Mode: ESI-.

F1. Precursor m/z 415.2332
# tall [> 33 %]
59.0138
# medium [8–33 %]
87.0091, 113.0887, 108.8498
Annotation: The ion is C21H35O8-. Retention time: 336 s. Energy setting: 30.
Assigned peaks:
m/z 87.0091 C3H3O3-
m/z 59.0138 C2H3O2-

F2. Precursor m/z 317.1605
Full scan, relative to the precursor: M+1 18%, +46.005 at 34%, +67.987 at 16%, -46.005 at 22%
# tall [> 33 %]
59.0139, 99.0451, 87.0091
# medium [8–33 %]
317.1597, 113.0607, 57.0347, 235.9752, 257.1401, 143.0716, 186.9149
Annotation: The ion is C15H25O7-. Retention time: 336 s. Energy setting: 30.
Assigned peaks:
m/z 317.1597 C15H25O7- precursor
m/z 257.1401 C13H21O5-
m/z 143.0716 C7H11O3-
m/z 113.0607 C6H9O2-
m/z 99.0451 C5H7O2-
m/z 87.0091 C3H3O3-
m/z 59.0139 C2H3O2-
m/z 57.0347 C3H5O-

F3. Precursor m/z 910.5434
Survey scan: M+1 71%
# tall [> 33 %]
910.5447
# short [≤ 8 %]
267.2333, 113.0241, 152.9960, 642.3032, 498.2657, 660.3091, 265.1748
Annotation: Unassigned. Retention time: 338 s. Energy setting: 30.

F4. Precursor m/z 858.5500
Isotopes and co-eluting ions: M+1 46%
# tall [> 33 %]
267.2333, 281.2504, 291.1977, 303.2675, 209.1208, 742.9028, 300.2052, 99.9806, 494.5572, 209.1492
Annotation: Not annotated. Retention time: 337 s. Energy setting: 30.

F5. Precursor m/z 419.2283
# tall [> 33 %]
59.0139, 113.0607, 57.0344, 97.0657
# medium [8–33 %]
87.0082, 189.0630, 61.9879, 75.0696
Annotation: The ion is C20H35O9-. Retention time: 336 s. Energy setting: 30.
Assigned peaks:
m/z 113.0607 C6H9O2-
m/z 97.0657 C6H9O-
m/z 87.0082 C3H3O3-
m/z 59.0139 C2H3O2-
m/z 57.0344 C3H5O-

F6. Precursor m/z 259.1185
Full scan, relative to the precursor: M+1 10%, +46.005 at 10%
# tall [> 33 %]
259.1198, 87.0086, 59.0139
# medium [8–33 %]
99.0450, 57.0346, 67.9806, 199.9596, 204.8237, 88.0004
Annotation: The ion is C12H19O6-. Retention time: 336 s. Energy setting: 30.
Assigned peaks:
m/z 259.1198 C12H19O6- precursor
m/z 99.0450 C5H7O2-
m/z 87.0086 C3H3O3-
m/z 59.0139 C2H3O2-
m/z 57.0346 C3H5O-

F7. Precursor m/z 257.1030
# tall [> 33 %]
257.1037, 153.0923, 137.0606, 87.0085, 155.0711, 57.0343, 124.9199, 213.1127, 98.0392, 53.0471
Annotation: The ion is C12H17O6-. Retention time: 337 s. Energy setting: 30.
Assigned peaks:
m/z 257.1037 C12H17O6- precursor
m/z 213.1127 C11H17O4-
m/z 155.0711 C8H11O3-
m/z 153.0923 C9H13O2-
m/z 137.0606 C8H9O2-
m/z 87.0085 C3H3O3-
m/z 57.0343 C3H5O-

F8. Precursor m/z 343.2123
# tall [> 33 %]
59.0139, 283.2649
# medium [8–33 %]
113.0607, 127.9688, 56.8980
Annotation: The ion is C18H31O6-. Retention time: 336 s. Energy setting: 30.
Assigned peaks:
m/z 113.0607 C6H9O2-
m/z 59.0139 C2H3O2-

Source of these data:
Sample origin: Caenorhabditis elegans
Mass spectrometer: Thermo Orbitrap ID-X Tribrid
Preparation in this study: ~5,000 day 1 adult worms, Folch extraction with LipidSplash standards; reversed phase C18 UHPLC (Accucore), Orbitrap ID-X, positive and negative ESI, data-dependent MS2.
Sample metadata: medium: NGM plates with OP50, 51 mM NaCl; genotype: osm-8(dr170) ptr-23(dr180) double mutant; method: negative mode lipidomics, C18; material: whole worms (day 1 adults); time: day 1 adult
Dataset: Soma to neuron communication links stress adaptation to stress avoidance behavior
